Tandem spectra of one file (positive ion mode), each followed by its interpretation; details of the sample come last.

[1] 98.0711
56.050 (9, C3H6N+ loss of CH2N2), 56.942 (5), 57.045 (15, C2H5N2+ loss of C2H3N), 70.065 (15), 71.068 (5), 81.045 (13, C4H5N2+ loss of NH3), 92.081 (6), 98.071 (100, C4H8N3+ (precursor))
Ion formula C4H8N3+; adduct and structure open. Observed at 1008 s.

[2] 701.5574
86.096 (3), 184.073 (100, C5H15NO4P+)
Fragments are those of a sphingomyelin. Mass fits SM 34:2;O2, C39H77N2O6P, as [M+H]+. Observed at 945 s.

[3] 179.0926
56.013 (90, C2H2NO+), 97.040 (52, C4H5N2O+ loss of C4H6N2), 137.082 (100, C6H9N4+ loss of C2H2O), 179.092 (52, C8H11N4O+ (precursor))
Ion C8H11N4O+, likely [M+H]+ of C8H10N4O; structure open. Observed at 1017 s.

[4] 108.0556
52.063 (6), 67.029 (21, C3H3N2+ loss of C2H3N), 67.042 (7), 68.050 (9, C4H6N+ loss of CN2), 81.045 (26, C4H5N2+ loss of HCN), 105.105 (7), 108.056 (100, C5H6N3+ (precursor))
Ion formula C5H6N3+; adduct and structure open. Observed at 1024 s.

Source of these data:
Source: Homo sapiens
Material: cord serum
Method: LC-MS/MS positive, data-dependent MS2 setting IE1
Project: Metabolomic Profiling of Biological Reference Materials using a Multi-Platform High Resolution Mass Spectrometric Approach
